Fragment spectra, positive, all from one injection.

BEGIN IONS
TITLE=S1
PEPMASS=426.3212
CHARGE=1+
93.0700 46 C7H9+
105.0704 49 C8H9+
107.0860 43 C8H11+
119.0861 36 C9H11+
133.1006 43 C10H13+
145.1008 123 C11H13+
147.1157 36
159.1169 127 C12H15+
185.1342 42
213.1640 50 C16H21+
227.1789 47 C17H23+
254.2038 35
355.2628 999 C24H35O2+ (H9NO3 lost)
373.2722 443
END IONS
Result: [M+NH4]+ of cholic acid (C24H40O5); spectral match. CC(CCC(=O)O)C1CCC2C3C(O)CC4CC(O)CCC4(C)C3CC(O)C12C. Class: Lipids and lipid-like molecules > Steroids and steroid derivatives. Retention time: 333 s.

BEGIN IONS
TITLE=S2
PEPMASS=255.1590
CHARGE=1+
57.0706 195 C4H9+
95.0860 93 C7H11+
107.0859 68 C8H11+
109.1015 239 C8H13+
111.0808 80 C7H11O+
125.0963 62 C8H13O+
135.0804 60 C9H11O+
137.0962 92 C9H13O+
139.0754 129 C8H11O2+
149.1326 143 C11H17+
151.1481 107 C11H19+
167.1431 95 C11H19O+ (C3H4O3 lost)
195.1380 999 C12H19O2+ (C2H4O2 lost)
255.1583 235 C14H23O4+ (precursor)
END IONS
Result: The ion is C14H23O4+. Retention time: 323 s.

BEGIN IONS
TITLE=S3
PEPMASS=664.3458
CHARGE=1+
67.0549 486 C5H7+
79.0548 474 C6H7+
91.0547 599 C7H7+
93.0703 291 C7H9+
95.0495 433 C6H7O+
106.0655 277 C7H8N+
122.0602 939 C7H8NO+
140.0707 559 C7H10NO2+
152.0707 445 C8H10NO2+
188.0920 859 C8H14NO4+
220.0364 274 C11H8O5+•
361.2732 934 C23H37O3+
562.2920 443
580.3029 999
END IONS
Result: Likely formula C31H54NO12P ([M+H]+, ion C31H55NO12P+). Retention time: 372 s.
Candidates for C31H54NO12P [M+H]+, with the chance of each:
- CCCCCC=CCC=CCC=CCC=CCCCC(=O)OC(CO)COP(=O)(O)OCCNCC1(O)OCC(O)C(O)C1O (in silico): 0.14
- CCCCCC=CCC=CCC=CCC=CCCCC(=O)OCC(O)COP(=O)(O)OCCNCC1(O)OCC(O)C(O)C1O (in silico): 0.08
- other: 0.78

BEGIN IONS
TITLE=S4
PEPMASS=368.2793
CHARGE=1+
60.0815 144 C3H10N+
67.0548 47 C5H7+
70.0735 65
79.0548 21
81.0704 72 C6H9+
85.0289 999 C4H5O2+
95.0855 22
144.1017 22
149.0231 42 C8H5O3+
368.2790 705 C21H38NO4+ (precursor)
END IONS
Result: The ion is C21H38NO4+. Class: Fatty Acyls. Retention time: 333 s.

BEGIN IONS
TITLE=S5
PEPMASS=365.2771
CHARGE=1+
57.0707 40 C4H9+
58.0659 12 C3H8N+
70.9408 16
71.0861 12 C5H11+
81.0703 7
85.1016 8
95.0858 24 C7H11+
109.1006 8
126.0527 236 C4H9NNaO2+
183.1739 7
240.2323 193 C15H30NO+
262.2137 188 C15H29NNaO+
307.2714 273 C17H36N2NaO+ (C2H2O2 lost)
365.2770 999 C19H38N2NaO3+ (precursor)
END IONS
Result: Lauramidopropyl betaine, CCCCCCCCCCCC(=O)NCCC[N+](C)(C)CC(=O)[O-] or a close isomer (C19H38N2O3, [M+Na]+). Class: Carboxylic acids and derivatives. Retention time: 318 s.
Candidates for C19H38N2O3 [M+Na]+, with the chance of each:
- Lauramidopropyl betaine, CCCCCCCCCCCC(=O)NCCC[N+](C)(C)CC(=O)[O-]: 0.93
- other: 0.07

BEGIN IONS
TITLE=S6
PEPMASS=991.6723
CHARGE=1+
71.0735 56
86.0968 497 C5H12N+
98.9844 39
104.1072 986 C5H14NO+
124.9998 287 C2H6O4P+
184.0731 999 C5H15NO4P+
313.2729 20
478.3285 68 C24H49NO6P+
496.3391 761
991.6701 60 C48H101N2O14P2+ (precursor)
END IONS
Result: The ion is C48H101N2O14P2+. Class: Glycerophospholipids. Retention time: 392 s.

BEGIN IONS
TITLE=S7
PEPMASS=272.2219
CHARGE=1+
57.0706 183 C4H9+
58.0658 166 C3H8N+
67.0546 105 C5H7+
69.0705 159 C5H9+
71.0862 66 C5H11+
81.0703 118 C6H9+
83.0860 65 C6H11+
95.0859 220 C7H11+
97.1015 67 C7H13+
100.0760 108 C5H10NO+
104.0708 69 C4H10NO2+
109.1014 135 C8H13+
254.2111 999 C15H28NO2+ (H2O lost)
254.2475 208
END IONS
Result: Likely formula C15H29NO3 ([M+H]+, ion C15H30NO3+). Retention time: 335 s.
Candidates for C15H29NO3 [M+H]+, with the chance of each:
- 15-amino-15-oxopentadecanoic acid, NC(=O)CCCCCCCCCCCCCC(=O)O (in silico): 0.11
- N-Dodecanoyl-N-methylglycine, CCCCCCCCCCCC(=O)N(C)CC(=O)O: 0.06
- other: 0.83

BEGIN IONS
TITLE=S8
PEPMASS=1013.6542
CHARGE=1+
71.0736 35
86.0969 202 C5H12N+
104.1073 999 C5H14NO+
146.9818 166 C2H5NaO4P+
313.2731 108 C19H37O3+
459.2479 344
518.3215 962
1013.6524 42 C48H100N2NaO14P2+ (precursor)
END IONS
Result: The ion is C48H100N2NaO14P2+. Class: Glycerophospholipids. Retention time: 395 s.

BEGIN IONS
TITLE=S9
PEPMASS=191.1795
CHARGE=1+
83.0861 216 C6H11+
91.0548 152 C7H7+
93.0703 202 C7H9+ (C7H14 lost)
105.9632 196
107.0858 355 C8H11+ (C6H12 lost)
116.9663 208
119.0858 191 C9H11+ (C5H12 lost)
121.1013 332 C9H13+ (C5H10 lost)
135.1169 999 C10H15+ (C4H8 lost)
139.9822 245
140.0298 177
149.1327 153 C11H17+ (C3H6 lost)
167.9767 300
191.1794 325 C14H23+ (precursor)
END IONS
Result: The ion is C14H23+. Retention time: 361 s.

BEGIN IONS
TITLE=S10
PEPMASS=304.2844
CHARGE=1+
56.0502 99 C3H6N+
57.0707 56 C4H9+
58.0658 33 C3H8N+
69.0341 42 C4H5O+
74.0607 87 C3H8NO+
88.0761 263 C4H10NO+
113.0600 492 C6H9O2+
118.0863 51 C5H12NO2+
122.0814 71 C4H12NO3+
208.8827 61
226.8936 63
256.2632 278 C16H34NO+ (CH4O2 lost)
280.8678 43
304.2842 999 C17H38NO3+ (precursor)
END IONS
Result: The ion is C17H38NO3+. Class: Organonitrogen compounds. Retention time: 339 s.

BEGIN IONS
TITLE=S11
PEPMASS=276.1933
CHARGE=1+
56.9655 53
58.9612 51
98.9757 150
99.9871 45
105.0700 54 C8H9+
131.0014 60
133.0649 999 C9H9O+
143.0011 59
161.0121 44
226.8932 101
235.0801 43
244.0859 140
252.8725 59
276.1929 778 C15H27NNaO2+ (precursor)
END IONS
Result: The ion is C15H27NNaO2+. Another ion of the same compound would help confirm this. Retention time: 352 s.

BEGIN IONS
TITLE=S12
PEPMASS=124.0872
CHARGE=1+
68.0502 5 C4H6N+ (C2H4N2 lost)
71.0322 5
83.0609 105 C4H7N2+ (C2H3N lost)
96.0448 70
107.0609 36 C6H7N2+ (NH3 lost)
112.0396 23
124.0871 999 C6H10N3+ (precursor)
END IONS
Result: The ion is C6H10N3+. Class: Diazines. Retention time: 351 s.

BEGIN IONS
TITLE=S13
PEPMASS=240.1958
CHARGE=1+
55.0550 167 C4H7+
67.0549 445 C5H7+
79.0548 232 C6H7+
81.0704 659 C6H9+
83.0861 137 C6H11+
93.0703 250 C7H9+
95.0859 999 C7H11+
107.0858 179 C8H11+
109.1015 279 C8H13+
121.1013 283 C9H13+
135.1169 134 C10H15+
187.1482 207 C14H19+ (2 H2O + NH3 lost)
223.1691 375 C14H23O2+ (NH3 lost)
240.1954 220 C14H26NO2+ (precursor)
END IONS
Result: The ion is C14H26NO2+. Retention time: 328 s.

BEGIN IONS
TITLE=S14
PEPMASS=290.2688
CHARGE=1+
56.0502 86 C3H6N+
57.0706 64 C4H9+
58.0659 60 C3H8N+
60.0452 16 C2H6NO+
71.0861 27 C5H11+
74.0606 83 C3H8NO+
85.1018 12
86.0606 10
88.0762 313 C4H10NO+
118.0865 57 C5H12NO2+
122.0814 52 C4H12NO3+
242.2477 348 C15H32NO+ (CH4O2 lost)
272.2582 15 C16H34NO2+ (H2O lost)
290.2686 999 C16H36NO3+ (precursor)
END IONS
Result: The ion is C16H36NO3+. Class: Organonitrogen compounds. Retention time: 318 s.

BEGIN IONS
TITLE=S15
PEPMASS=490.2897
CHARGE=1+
57.0707 40
71.0861 21
86.0970 172 C5H12N+
104.1074 999 C5H14NO+
146.9820 106 C2H5NaO4P+
213.7943 28
225.8454 23
285.2419 45 C17H33O3+
325.8439 27
431.2166 442 C19H37NaO7P+ (C3H9N lost)
490.2873 277 C22H46NNaO7P+ (precursor)
END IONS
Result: LPC 14:0, C22H46NO7P, [M+Na]+ (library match). (lysophosphatidylcholine). Retention time: 359 s.

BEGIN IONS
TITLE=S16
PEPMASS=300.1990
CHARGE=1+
67.0549 299 C5H7+
69.0705 239 C5H9+
79.0548 677 C6H7+
81.0704 437 C6H9+
91.0546 158 C7H7+
93.0703 904 C7H9+
95.0859 272 C7H11+
107.0858 489 C8H11+
121.1013 339 C9H13+
139.0753 149 C8H11O2+
161.1324 142 C12H17+
163.1480 999 C12H19+
205.1586 141 C14H21O+ (C2H9NOS lost)
283.1723 638 C16H27O2S+ (NH3 lost)
END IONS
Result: The ion is C16H30NO2S+. Retention time: 308 s.

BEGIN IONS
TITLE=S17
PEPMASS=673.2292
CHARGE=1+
96.0448 209 C5H6NO+
98.0604 51 C5H8NO+
121.0285 176 C7H5O2+
126.0549 105 C6H8NO2+
138.0551 999 C7H8NO2+
144.0654 69 C6H10NO3+
167.0342 90 C8H7O4+
168.0655 305 C8H10NO3+
186.0760 99 C8H12NO4+
197.0443 75 C9H9O5+
204.0867 287 C8H14NO5+
290.0866 269 C11H16NO8+
308.0978 67 C11H18NO9+
366.1389 170 C14H24NO10+
END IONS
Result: Level 3: related to the [M+H-H2O]+ ion of 6'-SLN, CC(=O)NC1C(O)OC(CO)C(OC2OC(COC3(C(=O)O)CC(O)C(NC(C)=O)C(C(O)C(O)CO)O3)C(O)C(O)C2O)C1O, with +O (+15.9949 Da). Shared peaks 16, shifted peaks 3. That gives C25H41N2O19+. Likely change: an extra oxygen (hydroxylated or oxidized form). Retention time: 312 s.

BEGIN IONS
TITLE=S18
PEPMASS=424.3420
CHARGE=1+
55.0550 48 C4H7+
57.0342 26
60.0815 128 C3H10N+
67.0548 34
69.0705 66 C5H9+
81.0705 39
83.0861 37
85.0289 999 C4H5O2+
95.0860 37
144.1020 38
424.3418 672 C25H46NO4+ (precursor)
END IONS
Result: The ion is C25H46NO4+. Class: Fatty Acyls. Retention time: 385 s.

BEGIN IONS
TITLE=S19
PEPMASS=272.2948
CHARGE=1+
55.0547 12 C4H7+
56.0752 11
57.0706 263 C4H9+
62.0608 176 C2H8NO+
67.0549 12 C5H7+
71.0861 151 C5H11+
85.1017 86 C6H13+
164.0432 10
230.8899 13
254.2154 14
254.2473 67
272.2945 999 C17H38NO+ (precursor)
END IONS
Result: The ion is C17H38NO+. Retention time: 353 s.

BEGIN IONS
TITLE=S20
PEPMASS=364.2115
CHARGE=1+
91.0549 79 C7H7+
107.0860 231 C8H11+
149.0965 65 C10H13O+
162.1044 203 C11H14O+•
195.1022 61 C11H15O3+
220.1331 67 C13H18NO2+
255.1750 219 C18H23O+
266.1386 73 C14H20NO4+ (C6H10O lost)
300.1958 102 C19H26NO2+ (CH2O2 + H2O lost)
316.2031 210
317.8639 76
318.2024 59
346.2001 188
364.2118 999 C20H30NO5+ (precursor)
END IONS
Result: The ion is C20H30NO5+. Retention time: 311 s.

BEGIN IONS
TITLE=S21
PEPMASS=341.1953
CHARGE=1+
71.0498 223 C4H7O+
83.0498 146 C5H7O+
101.0601 71 C5H9O2+
107.0495 903 C7H7O+
119.0706 66 C5H11O3+
140.9274 36
147.0806 65 C10H11O+
149.0600 376 C9H9O2+
163.1117 502 C11H15O+
203.8912 40
213.1099 148
267.1225 999 C14H19O5+ (C4H10O lost)
285.1307 68
323.1843 133
END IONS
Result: The ion is C18H29O6+. Class: Benzene and substituted derivatives. Retention time: 349 s.

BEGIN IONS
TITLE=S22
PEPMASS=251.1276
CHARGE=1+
57.0706 54 C4H9+
59.0498 200 C3H7O+
67.0550 65 C5H7+
81.0704 108 C6H9+
95.0864 50 C7H11+
121.1011 51 C9H13+
135.0442 75 C8H7O2+
139.0394 49 C7H7O3+
153.0542 105 C8H9O3+ (C6H10O lost)
209.1168 999 C12H17O3+ (C2H2O lost)
209.9438 56
227.9482 62
237.2155 46
251.1237 353
END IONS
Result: The ion is C14H19O4+. Retention time: 299 s.
Candidates, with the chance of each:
- CCCCCc1oc(CCC(=O)O)c(C(=O)O)c1C as [M+H-H2O]+: 0.12
- (7-methoxy-2,2-dimethyl-3,4-dihydrochromen-6-yl) acetate, COc1cc2c(cc1OC(C)=O)CCC(C)(C)O2 as [M+H]+: 0.10
- other: 0.78

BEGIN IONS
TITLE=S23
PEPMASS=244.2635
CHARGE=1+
55.0550 14 C4H7+
57.0707 236 C4H9+
58.0659 6
62.0608 215 C2H8NO+
69.0707 15 C5H9+
71.0862 133 C5H11+
72.0449 6
81.0704 11 C6H9+
83.0862 14 C6H11+
85.1017 75 C6H13+
95.0859 6
226.1801 60
226.2163 15
244.2634 999 C15H34NO+ (precursor)
END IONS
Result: The ion is C15H34NO+. Retention time: 321 s.

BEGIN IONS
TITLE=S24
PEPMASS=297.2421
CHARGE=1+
55.0550 207 C4H7+
57.0707 563 C4H9+
67.0550 371 C5H7+
69.0705 315 C5H9+
79.0548 296 C6H7+
81.0703 575 C6H9+
84.9603 236
93.0703 264 C7H9+
95.0860 460 C7H11+
109.1014 297 C8H13+
133.0650 261 C9H9O+
232.9281 322
279.2312 999 C18H31O2+ (H2O lost)
297.2403 207 C18H33O3+ (precursor)
END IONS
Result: The ion is C18H33O3+. Retention time: 334 s.

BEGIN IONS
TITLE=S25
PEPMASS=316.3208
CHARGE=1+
57.0706 86 C4H9+
70.0657 121
71.0861 43 C5H11+
85.1017 18 C6H13+
88.0761 167
102.0917 25
106.0865 154
272.2949 5
298.3099 42 C19H40NO+ (H2O lost)
316.3204 999 C19H42NO2+ (precursor)
END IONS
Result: The ion is C19H42NO2+. Retention time: 361 s.

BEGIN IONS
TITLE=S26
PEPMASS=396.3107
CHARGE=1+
55.0550 21
60.0815 114 C3H10N+
69.0705 65 C5H9+
81.0704 44 C6H9+
83.0862 26
85.0289 999 C4H5O2+
95.0861 57 C7H11+
396.3106 700 C23H42NO4+ (precursor)
END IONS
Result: The ion is C23H42NO4+. Class: Fatty Acyls. Retention time: 359 s.

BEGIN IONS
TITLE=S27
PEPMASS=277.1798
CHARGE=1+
81.0707 80 C6H9+
84.9603 140
93.0702 95 C7H9+
95.0858 108 C7H11+
109.0653 258 C7H9O+
121.1014 311 C9H13+
123.0804 446 C8H11O+
212.9458 78
213.1638 63 C16H21+ (CH2O2 + H2O lost)
230.9576 67
231.1742 307 C16H23O+ (CH2O2 lost)
259.1334 84
261.2071 65
277.1794 999 C17H25O3+ (precursor)
END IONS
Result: The ion is C17H25O3+. Retention time: 313 s.

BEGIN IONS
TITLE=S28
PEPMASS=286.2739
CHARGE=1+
57.0706 65 C4H9+
58.0659 51 C3H8N+
70.0658 40 C4H8N+
71.0862 32
86.0605 177 C4H8NO+
100.0761 252 C5H10NO+
118.0864 30
268.2632 999 C17H34NO+ (H2O lost)
286.2738 494 C17H36NO2+ (precursor)
END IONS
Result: Likely formula C17H35NO2 ([M+H]+, ion C17H36NO2+). Retention time: 338 s.

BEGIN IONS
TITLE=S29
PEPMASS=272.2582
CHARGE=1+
57.0706 85 C4H9+
58.0659 46 C3H8N+
70.0659 46 C4H8N+
71.0862 24
86.0606 173 C4H8NO+
100.0761 270 C5H10NO+
118.0860 27
195.1380 43
254.2476 999 C16H32NO+ (H2O lost)
255.1586 31
272.2582 467 C16H34NO2+ (precursor)
END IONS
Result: Likely formula C16H33NO2 ([M+H]+, ion C16H34NO2+). Retention time: 321 s.
Candidates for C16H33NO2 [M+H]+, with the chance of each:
- CCCCCCCCCCCCN1CCOC(O)C1 (in silico): 0.11
- other: 0.89

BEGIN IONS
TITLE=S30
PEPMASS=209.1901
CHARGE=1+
57.0706 245 C4H9+
59.0499 113 C3H7O+
83.0860 170 C6H11+
84.9601 168
85.1017 153 C6H13+
95.0860 373 C7H11+
107.0859 212 C8H11+
109.1015 189 C8H13+
111.0808 110 C7H11O+ (C7H14 lost)
117.9596 327
125.0962 296 C8H13O+ (C6H12 lost)
135.1170 253 C10H15+ (C4H10O lost)
153.1275 487 C10H17O+ (C4H8 lost)
209.1899 999 C14H25O+ (precursor)
END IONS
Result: The ion is C14H25O+. Retention time: 353 s.
Candidates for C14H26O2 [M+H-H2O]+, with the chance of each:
- 2,4,7,9-Tetramethyl-5-decyne-4,7-diol, CC(C)CC(C)(O)C#CC(C)(O)CC(C)C: 0.30
- other: 0.70

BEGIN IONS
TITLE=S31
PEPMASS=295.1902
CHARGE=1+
55.0186 123 C3H3O+
57.0706 544 C4H9+
73.0290 190 C3H5O2+
83.0860 124 C6H11+
85.0289 830 C4H5O2+
101.0237 470 C4H5O3+
133.1013 187 C10H13+
137.0596 155 C8H9O2+
139.1118 211 C9H15O+
175.1118 262 C12H15O+
193.1223 256 C12H17O2+
221.1172 999 C13H17O3+ (C4H10O lost)
239.1276 238 C13H19O4+ (C4H8 lost)
295.1903 404 C17H27O4+ (precursor)
END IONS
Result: Likely formula C17H26O4 ([M+H]+, ion C17H27O4+). Retention time: 360 s.

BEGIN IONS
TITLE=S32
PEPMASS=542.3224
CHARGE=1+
55.0550 112 C4H7+
67.0549 237 C5H7+
69.0705 144 C5H9+
71.0735 103
81.0704 244 C6H9+
86.0969 625 C5H12N+
93.0703 79 C7H9+
95.0859 174 C7H11+
104.1073 592 C5H14NO+
146.9817 790 C2H5NaO4P+
184.0734 107
337.2729 138 C19H38NaO3+
483.2478 999 C23H41NaO7P+ (C3H9N lost)
542.3218 679 C26H50NNaO7P+ (precursor)
END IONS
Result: Likely formula C26H50NO7P ([M+Na]+, ion C26H50NNaO7P+). Class: Glycerophospholipids. Retention time: 379 s.

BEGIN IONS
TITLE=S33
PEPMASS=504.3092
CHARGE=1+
62.0608 397 C2H8NO+
67.0549 388 C5H7+
69.0705 118 C5H9+
79.0548 149 C6H7+
81.0704 238 C6H9+
86.0968 99
91.0546 139 C7H7+
93.0703 231 C7H9+
95.0859 203 C7H11+
98.9844 102 H4O4P+
104.1073 104
107.0856 84 C8H11+
289.2515 99
363.2892 999 C23H39O3+
END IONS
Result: lysophosphatidylethanolamine; LPE 20:3; C25H46NO7P; [M+H]+. Double-bond position and branching are not determined. Retention time: 394 s.

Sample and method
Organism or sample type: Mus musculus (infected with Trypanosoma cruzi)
MS platform: Q Exactive
Treatment: vehicle
Method: polar C18, positive mode, Q Exactive
Latitude and longitude as deposited: 35.19 N, 97.44 W
Health: acute Chagas disease
Material: blood plasma
Extract: methanol (100%)
Dataset: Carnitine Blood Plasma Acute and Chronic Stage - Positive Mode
